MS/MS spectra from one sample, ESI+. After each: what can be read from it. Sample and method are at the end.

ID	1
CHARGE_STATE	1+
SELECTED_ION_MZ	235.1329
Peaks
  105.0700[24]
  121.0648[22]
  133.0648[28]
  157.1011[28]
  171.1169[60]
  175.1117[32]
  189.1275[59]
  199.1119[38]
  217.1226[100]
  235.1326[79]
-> Composition C14H19O3+; not identified further. Estimated probability 1.00. Retention 142 s.
Peaks: 105.0700 = C8H9+; 121.0648 = C8H9O+; 133.0648 = C9H9O+; 157.1011 = C12H13+; 171.1169 = C13H15+; 175.1117 = C12H15O+; 189.1275 = C13H17O+; 199.1119 = C14H15O+; 217.1226 = C14H17O2+; 235.1326 = C14H19O3+ precursor

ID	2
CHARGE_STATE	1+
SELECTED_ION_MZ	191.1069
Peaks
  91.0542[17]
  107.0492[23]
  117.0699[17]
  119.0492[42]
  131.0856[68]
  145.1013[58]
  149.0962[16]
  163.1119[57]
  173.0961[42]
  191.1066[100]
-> Level 4: C12H15O2+. Retention 149 s.
Peaks: 91.0542 = C7H7+; 107.0492 = C7H7O+; 117.0699 = C9H9+; 119.0492 = C8H7O+; 131.0856 = C10H11+; 145.1013 = C11H13+; 149.0962 = C10H13O+; 163.1119 = C11H15O+; 173.0961 = C12H13O+; 191.1066 = C12H15O2+ precursor

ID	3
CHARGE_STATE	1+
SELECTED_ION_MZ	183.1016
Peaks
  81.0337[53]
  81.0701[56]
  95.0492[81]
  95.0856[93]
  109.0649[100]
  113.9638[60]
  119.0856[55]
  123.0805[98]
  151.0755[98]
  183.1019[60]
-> Composition C10H15O3+; not identified further. Estimated probability 0.98. Retention 168 s.
Peaks: 81.0337 = C5H5O+; 81.0701 = C6H9+; 95.0492 = C6H7O+; 95.0856 = C7H11+; 109.0649 = C7H9O+; 119.0856 = C9H11+; 123.0805 = C8H11O+; 151.0755 = C9H11O2+; 183.1019 = C10H15O3+ precursor

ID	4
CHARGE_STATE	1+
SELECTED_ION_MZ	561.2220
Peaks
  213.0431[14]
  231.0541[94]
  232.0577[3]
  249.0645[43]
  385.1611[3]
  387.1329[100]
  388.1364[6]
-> No annotation. Retention 139 s.

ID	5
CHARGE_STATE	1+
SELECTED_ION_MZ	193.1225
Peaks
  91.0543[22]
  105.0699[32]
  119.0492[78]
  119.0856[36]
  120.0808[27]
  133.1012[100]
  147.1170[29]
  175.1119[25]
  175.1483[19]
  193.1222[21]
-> Precursor ion composition C12H17O2+; no structure assigned. Retention 145 s.
Peaks: 91.0543 = C7H7+; 105.0699 = C8H9+; 119.0492 = C8H7O+; 119.0856 = C9H11+; 133.1012 = C10H13+; 147.1170 = C11H15+; 175.1119 = C12H15O+; 193.1222 = C12H17O2+ precursor

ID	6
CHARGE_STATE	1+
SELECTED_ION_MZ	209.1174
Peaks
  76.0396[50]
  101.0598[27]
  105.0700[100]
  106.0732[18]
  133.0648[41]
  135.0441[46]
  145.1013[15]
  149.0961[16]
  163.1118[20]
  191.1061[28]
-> Composition C12H17O3+; not identified further. Possibly formed in the source. Estimated probability 1.00. Retention 147 s.
Peaks: 101.0598 = C5H9O2+; 105.0700 = C8H9+; 133.0648 = C9H9O+; 135.0441 = C8H7O2+; 145.1013 = C11H13+; 149.0961 = C10H13O+; 163.1118 = C11H15O+; 191.1061 = C12H15O2+

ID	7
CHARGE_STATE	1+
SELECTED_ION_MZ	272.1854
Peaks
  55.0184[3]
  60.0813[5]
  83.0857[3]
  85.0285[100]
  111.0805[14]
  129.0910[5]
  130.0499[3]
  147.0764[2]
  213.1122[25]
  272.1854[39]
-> [M+H]+ of CAR 7:1, C14H25NO4 (rule-based lipid annotation). Retention 150 s.
Peaks: 60.0813 = C3H10N+; 85.0285 = C4H5O2+; 111.0805 = C7H11O+; 129.0910 = C7H13O2+; 213.1122 = C11H17O4+; 272.1854 = C14H26NO4+ precursor

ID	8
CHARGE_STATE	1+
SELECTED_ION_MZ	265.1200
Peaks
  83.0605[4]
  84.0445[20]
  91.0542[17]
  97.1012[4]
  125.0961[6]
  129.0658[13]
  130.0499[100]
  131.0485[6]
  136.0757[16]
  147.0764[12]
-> C13H16N2O4, seen as [M+H]+; assigned to Phenylacetylglutamine, NC(=O)CCC(NC(=O)Cc1ccccc1)C(=O)O. Likely class: Carboxylic acids and derivatives. Estimated probability 0.95. Retention 157 s.
Peaks: 83.0605 = C4H7N2+; 84.0445 = C4H6NO+; 91.0542 = C7H7+ benzyl/tropylium; 97.1012 = C7H13+; 125.0961 = C8H13O+; 129.0658 = C5H9N2O2+; 130.0499 = C5H8NO3+ (piece *C(CCC(N)=O)C(=O)O); 131.0485 = C9H7O+; 136.0757 = C8H10NO+ (piece *NC(=O)Cc1ccccc1); 147.0764 = C5H11N2O3+ (piece *NC(CCC(N)=O)C(=O)O)
Ranked candidates for C13H16N2O4 [M+H]+: Phenylacetylglutamine, NC(=O)CCC(NC(=O)Cc1ccccc1)C(=O)O, p=95%; something else, p=5%

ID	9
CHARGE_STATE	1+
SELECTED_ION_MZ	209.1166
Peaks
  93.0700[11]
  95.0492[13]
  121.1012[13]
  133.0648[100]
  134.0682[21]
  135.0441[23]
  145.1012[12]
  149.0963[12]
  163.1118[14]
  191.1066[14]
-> Composition C12H17O3+; not identified further. Estimated probability 1.00. Retention 174 s.
Peaks: 93.0700 = C7H9+; 95.0492 = C6H7O+; 121.1012 = C9H13+; 133.0648 = C9H9O+; 135.0441 = C8H7O2+; 145.1012 = C11H13+; 149.0963 = C10H13O+; 163.1118 = C11H15O+; 191.1066 = C12H15O2+

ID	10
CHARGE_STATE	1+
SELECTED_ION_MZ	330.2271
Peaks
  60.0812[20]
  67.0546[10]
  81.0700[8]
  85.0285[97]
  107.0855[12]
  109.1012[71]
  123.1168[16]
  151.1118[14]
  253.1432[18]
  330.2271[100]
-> CAR 10:1;O, C17H31NO5, [M+H]+; acylcarnitine by its class-specific fragments. Only the carbons, unsaturation and extra oxygens of the chain are known. Retention 160 s.
Peaks: 60.0812 = C3H10N+; 67.0546 = C5H7+; 81.0700 = C6H9+; 85.0285 = C4H5O2+; 107.0855 = C8H11+; 109.1012 = C8H13+; 123.1168 = C9H15+; 151.1118 = C10H15O+; 253.1432 = C14H21O4+; 330.2271 = C17H32NO5+ precursor

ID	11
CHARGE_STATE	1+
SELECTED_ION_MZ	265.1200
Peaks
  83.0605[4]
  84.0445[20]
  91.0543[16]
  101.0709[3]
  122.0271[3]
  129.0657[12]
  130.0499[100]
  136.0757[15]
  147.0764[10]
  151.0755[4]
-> C13H16N2O4, seen as [M+H]+; assigned to Phenylacetylglutamine, NC(=O)CCC(NC(=O)Cc1ccccc1)C(=O)O. Likely class: Carboxylic acids and derivatives. Estimated probability 0.95. Retention 144 s.
Peaks: 84.0445 = C4H6NO+; 91.0543 = C7H7+ benzyl/tropylium; 129.0657 = C5H9N2O2+; 130.0499 = C5H8NO3+ (piece *C(CCC(N)=O)C(=O)O); 136.0757 = C8H10NO+ (piece *NC(=O)Cc1ccccc1); 147.0764 = C5H11N2O3+ (piece *NC(CCC(N)=O)C(=O)O); 151.0755 = C9H11O2+
Ranked candidates for C13H16N2O4 [M+H]+: Phenylacetylglutamine, NC(=O)CCC(NC(=O)Cc1ccccc1)C(=O)O, p=95%; something else, p=5%

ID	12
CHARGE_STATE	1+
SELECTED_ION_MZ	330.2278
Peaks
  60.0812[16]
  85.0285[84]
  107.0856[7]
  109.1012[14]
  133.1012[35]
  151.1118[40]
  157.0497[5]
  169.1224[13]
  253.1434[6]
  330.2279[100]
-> Level 3: CAR 10:1;O | C17H31NO5 | [M+H]+. Only the carbons, unsaturation and extra oxygens of the chain are known. Retention 143 s.
Peaks: 60.0812 = C3H10N+; 85.0285 = C4H5O2+; 107.0856 = C8H11+; 109.1012 = C8H13+; 133.1012 = C10H13+; 151.1118 = C10H15O+; 157.0497 = C7H9O4+; 169.1224 = C10H17O2+; 253.1434 = C14H21O4+; 330.2279 = C17H32NO5+ precursor

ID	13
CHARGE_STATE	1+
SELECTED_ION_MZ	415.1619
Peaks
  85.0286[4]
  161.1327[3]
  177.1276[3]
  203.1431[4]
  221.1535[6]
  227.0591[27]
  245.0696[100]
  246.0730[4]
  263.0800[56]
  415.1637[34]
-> No annotation. Retention 167 s.

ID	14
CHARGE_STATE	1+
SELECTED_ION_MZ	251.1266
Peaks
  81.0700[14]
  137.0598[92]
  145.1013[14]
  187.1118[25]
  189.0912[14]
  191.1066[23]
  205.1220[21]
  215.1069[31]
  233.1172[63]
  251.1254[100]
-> Unassigned. Retention 164 s.

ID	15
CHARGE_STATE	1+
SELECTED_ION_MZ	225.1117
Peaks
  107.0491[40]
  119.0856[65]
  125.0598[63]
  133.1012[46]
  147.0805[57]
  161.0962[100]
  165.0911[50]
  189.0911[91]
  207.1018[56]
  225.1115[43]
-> Composition C12H17O4+; not identified further. Estimated probability 1.00. Retention 163 s.
Peaks: 107.0491 = C7H7O+; 119.0856 = C9H11+; 125.0598 = C7H9O2+; 133.1012 = C10H13+; 147.0805 = C10H11O+; 161.0962 = C11H13O+; 165.0911 = C10H13O2+; 189.0911 = C12H13O2+; 207.1018 = C12H15O3+; 225.1115 = C12H17O4+ precursor

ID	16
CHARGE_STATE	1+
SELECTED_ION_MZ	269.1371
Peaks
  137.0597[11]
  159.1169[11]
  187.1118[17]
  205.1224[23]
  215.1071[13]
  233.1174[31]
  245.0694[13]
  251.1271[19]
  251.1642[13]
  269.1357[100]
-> No confident match or formula. Retention 169 s.

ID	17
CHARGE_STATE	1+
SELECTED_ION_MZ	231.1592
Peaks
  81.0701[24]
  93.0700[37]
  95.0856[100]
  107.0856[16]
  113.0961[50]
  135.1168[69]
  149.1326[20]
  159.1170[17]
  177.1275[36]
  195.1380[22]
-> Likely formula C12H22O4 ([M+H]+, ion C12H23O4+). Estimated probability 0.98. Retention 151 s.
Peaks: 81.0701 = C6H9+; 93.0700 = C7H9+; 95.0856 = C7H11+; 107.0856 = C8H11+; 113.0961 = C7H13O+; 135.1168 = C10H15+; 149.1326 = C11H17+; 159.1170 = C12H15+; 177.1275 = C12H17O+; 195.1380 = C12H19O2+

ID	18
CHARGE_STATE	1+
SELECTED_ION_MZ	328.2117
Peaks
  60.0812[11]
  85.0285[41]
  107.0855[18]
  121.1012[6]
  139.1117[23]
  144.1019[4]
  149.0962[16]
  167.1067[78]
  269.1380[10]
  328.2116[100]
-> Fragments are those of a acylcarnitine. Mass fits CAR 10:2;O, C17H29NO5, as [M+H]+. Retention 149 s.
Peaks: 60.0812 = C3H10N+; 85.0285 = C4H5O2+; 107.0855 = C8H11+; 121.1012 = C9H13+; 139.1117 = C9H15O+; 144.1019 = C7H14NO2+; 149.0962 = C10H13O+; 167.1067 = C10H15O2+; 269.1380 = C14H21O5+; 328.2116 = C17H30NO5+ precursor

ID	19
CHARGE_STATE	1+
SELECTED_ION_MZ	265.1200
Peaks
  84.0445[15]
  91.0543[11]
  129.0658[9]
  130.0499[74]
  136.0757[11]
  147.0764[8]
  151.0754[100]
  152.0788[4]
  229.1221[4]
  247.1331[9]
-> C13H16N2O4, seen as [M+H]+; assigned to Phenylacetylglutamine, NC(=O)CCC(NC(=O)Cc1ccccc1)C(=O)O. Likely class: Carboxylic acids and derivatives. Estimated probability 0.91. Retention 174 s.
Peaks: 84.0445 = C4H6NO+; 91.0543 = C7H7+ benzyl/tropylium; 129.0658 = C5H9N2O2+; 130.0499 = C5H8NO3+ (piece *C(CCC(N)=O)C(=O)O); 136.0757 = C8H10NO+ (piece *NC(=O)Cc1ccccc1); 147.0764 = C5H11N2O3+ (piece *NC(CCC(N)=O)C(=O)O); 151.0754 = C9H11O2+
Ranked candidates for C13H16N2O4 [M+H]+: Phenylacetylglutamine, NC(=O)CCC(NC(=O)Cc1ccccc1)C(=O)O, p=91%; something else, p=9%

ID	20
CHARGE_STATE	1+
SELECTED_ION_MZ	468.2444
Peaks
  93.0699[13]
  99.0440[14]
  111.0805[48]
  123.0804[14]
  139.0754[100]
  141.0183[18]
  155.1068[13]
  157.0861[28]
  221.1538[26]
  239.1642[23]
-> Likely formula C20H34O11 ([M+NH4]+, ion C20H38NO11+). Estimated probability 0.99. Retention 158 s.
Peaks: 93.0699 = C7H9+; 99.0440 = C5H7O2+; 111.0805 = C7H11O+; 123.0804 = C8H11O+; 139.0754 = C8H11O2+; 141.0183 = C6H5O4+; 155.1068 = C9H15O2+; 157.0861 = C8H13O3+; 221.1538 = C14H21O2+; 239.1642 = C14H23O3+

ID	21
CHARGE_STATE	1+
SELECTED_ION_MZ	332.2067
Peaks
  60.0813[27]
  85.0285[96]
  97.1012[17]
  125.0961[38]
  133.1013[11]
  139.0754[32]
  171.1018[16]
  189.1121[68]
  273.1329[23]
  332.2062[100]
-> Lipid: CAR 9:1;O2 (C16H29NO6, [M+H]+). The places of the oxygens and of any double bond are not determined. Retention 142 s.
Peaks: 60.0813 = C3H10N+; 85.0285 = C4H5O2+; 97.1012 = C7H13+; 125.0961 = C8H13O+; 133.1013 = C10H13+; 139.0754 = C8H11O2+; 171.1018 = C9H15O3+; 189.1121 = C9H17O4+; 273.1329 = C13H21O6+; 332.2062 = C16H30NO6+ precursor

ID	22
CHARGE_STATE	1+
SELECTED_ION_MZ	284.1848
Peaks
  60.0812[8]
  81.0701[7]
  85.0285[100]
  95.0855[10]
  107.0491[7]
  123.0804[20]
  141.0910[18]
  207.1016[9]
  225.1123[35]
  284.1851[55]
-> Lipid: CAR 8:2 (C15H25NO4, [M+H]+). Retention 159 s.
Peaks: 60.0812 = C3H10N+; 81.0701 = C6H9+; 85.0285 = C4H5O2+; 95.0855 = C7H11+; 107.0491 = C7H7O+; 123.0804 = C8H11O+; 141.0910 = C8H13O2+; 207.1016 = C12H15O3+; 225.1123 = C12H17O4+; 284.1851 = C15H26NO4+ precursor

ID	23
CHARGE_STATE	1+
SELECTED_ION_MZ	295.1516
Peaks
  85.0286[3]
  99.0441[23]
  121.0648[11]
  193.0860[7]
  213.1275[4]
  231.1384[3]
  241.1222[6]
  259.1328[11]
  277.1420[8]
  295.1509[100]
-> Composition C14H24NaO5+; not identified further. Another ion of the same compound would help confirm this. Estimated probability 0.97. Retention 151 s.
Peaks: 85.0286 = C4H5O2+; 99.0441 = C5H7O2+; 121.0648 = C8H9O+; 193.0860 = C11H13O3+; 277.1420 = C14H22NaO4+; 295.1509 = C14H24NaO5+ precursor

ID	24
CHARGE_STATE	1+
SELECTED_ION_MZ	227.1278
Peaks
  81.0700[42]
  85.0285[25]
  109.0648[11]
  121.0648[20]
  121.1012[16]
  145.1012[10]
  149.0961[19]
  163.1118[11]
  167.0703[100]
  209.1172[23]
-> Composition C12H19O4+; not identified further. Estimated probability 1.00. Retention 173 s.
Peaks: 81.0700 = C6H9+; 85.0285 = C4H5O2+; 109.0648 = C7H9O+; 121.0648 = C8H9O+; 121.1012 = C9H13+; 145.1012 = C11H13+; 149.0961 = C10H13O+; 163.1118 = C11H15O+; 167.0703 = C9H11O3+; 209.1172 = C12H17O3+

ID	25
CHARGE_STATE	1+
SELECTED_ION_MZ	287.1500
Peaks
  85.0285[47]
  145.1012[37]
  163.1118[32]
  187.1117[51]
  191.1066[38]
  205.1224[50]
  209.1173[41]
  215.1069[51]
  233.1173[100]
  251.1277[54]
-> Likely formula C14H22O6 ([M+H]+, ion C14H23O6+). Estimated probability 0.92. Retention 157 s.
Peaks: 85.0285 = C4H5O2+; 145.1012 = C11H13+; 163.1118 = C11H15O+; 187.1117 = C13H15O+; 191.1066 = C12H15O2+; 205.1224 = C13H17O2+; 209.1173 = C12H17O3+; 215.1069 = C14H15O2+; 233.1173 = C14H17O3+; 251.1277 = C14H19O4+

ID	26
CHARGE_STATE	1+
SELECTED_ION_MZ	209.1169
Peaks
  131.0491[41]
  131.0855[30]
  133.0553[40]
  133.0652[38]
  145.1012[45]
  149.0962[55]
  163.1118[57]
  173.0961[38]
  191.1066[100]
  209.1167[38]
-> Composition C12H17O3+; not identified further. Estimated probability 1.00. Retention 158 s.
Peaks: 131.0491 = C9H7O+; 131.0855 = C10H11+; 133.0652 = C9H9O+; 145.1012 = C11H13+; 149.0962 = C10H13O+; 163.1118 = C11H15O+; 173.0961 = C12H13O+; 191.1066 = C12H15O2+; 209.1167 = C12H17O3+ precursor

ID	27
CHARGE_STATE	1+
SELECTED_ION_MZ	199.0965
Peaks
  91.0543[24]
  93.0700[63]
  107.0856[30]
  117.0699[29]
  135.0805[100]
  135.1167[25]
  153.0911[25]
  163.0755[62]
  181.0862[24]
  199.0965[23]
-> Composition C10H15O4+; not identified further. Estimated probability 1.00. Retention 140 s.
Peaks: 91.0543 = C7H7+; 93.0700 = C7H9+; 107.0856 = C8H11+; 117.0699 = C9H9+; 135.0805 = C9H11O+; 153.0911 = C9H13O2+; 163.0755 = C10H11O2+; 181.0862 = C10H13O3+; 199.0965 = C10H15O4+ precursor

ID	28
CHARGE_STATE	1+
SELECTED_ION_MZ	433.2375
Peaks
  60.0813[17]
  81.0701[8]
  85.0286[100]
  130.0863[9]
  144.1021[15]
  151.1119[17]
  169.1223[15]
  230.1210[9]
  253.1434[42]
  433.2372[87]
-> Likely formula C20H36N2O6S ([M+H]+, ion C20H37N2O6S+). Estimated probability 0.92. Retention 142 s.
Peaks: 60.0813 = C3H10N+; 81.0701 = C6H9+; 85.0286 = C4H5O2+; 130.0863 = C6H12NO2+; 144.1021 = C7H14NO2+; 151.1119 = C10H15O+; 169.1223 = C10H17O2+; 230.1210 = C11H20NO2S+; 253.1434 = C14H21O4+; 433.2372 = C20H37N2O6S+ precursor
Ranked candidates for C20H36N2O6S [M+H]+: CCCCCC=CC(CC(=O)OC(CC(=O)[O-])C[N+](C)(C)C)SCC(N)C(=O)O (in silico), p=14%; CCCCCC=CC(CC(=O)OC(CCC(=O)[O-])[N+](C)(C)C)SCC(N)C(=O)O (in silico), p=3%; something else, p=83%

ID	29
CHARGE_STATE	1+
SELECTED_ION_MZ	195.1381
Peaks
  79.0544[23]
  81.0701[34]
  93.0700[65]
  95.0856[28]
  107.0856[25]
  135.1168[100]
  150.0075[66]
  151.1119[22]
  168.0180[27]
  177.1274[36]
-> Composition C12H19O2+; not identified further. Possibly formed in the source. Estimated probability 1.00. Retention 158 s.
Peaks: 79.0544 = C6H7+; 81.0701 = C6H9+; 93.0700 = C7H9+; 95.0856 = C7H11+; 107.0856 = C8H11+; 135.1168 = C10H15+; 151.1119 = C10H15O+; 177.1274 = C12H17O+

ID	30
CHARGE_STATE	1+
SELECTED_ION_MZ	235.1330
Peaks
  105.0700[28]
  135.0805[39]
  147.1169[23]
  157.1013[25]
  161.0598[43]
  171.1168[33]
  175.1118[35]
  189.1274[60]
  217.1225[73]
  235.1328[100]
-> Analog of Terrecyclic Acid (C=C1C(=O)CC2C3CCC(C(=O)O)C12CC3(C)C); mass difference -14.0157, -CH2. Likely C14H18O3, observed as [M+H]+. Likely change: one CH2 fewer (demethylated form or lower homolog). The scaffold is a hypothesis. Retention 168 s.
Peaks: 105.0700 = C8H9+; 147.1169 = C11H15+; 157.1013 = C12H13+; 161.0598 = C10H9O2+; 171.1168 = C13H15+; 175.1118 = C12H15O+; 189.1274 = C13H17O+; 217.1225 = C14H17O2+; 235.1328 = C14H19O3+ precursor

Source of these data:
Species: Homo sapiens
Acquired on: Q Exactive
Study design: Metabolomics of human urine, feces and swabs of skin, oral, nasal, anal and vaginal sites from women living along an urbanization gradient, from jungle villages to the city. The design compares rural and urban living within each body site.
Extract: methanol
Method: C18 positive ESI, Q Exactive
Material: urine
Clinical group: healthy
Dataset: Amerindians UrbanizationGradient
Keywords: feces, urine, skin, urban
MassIVE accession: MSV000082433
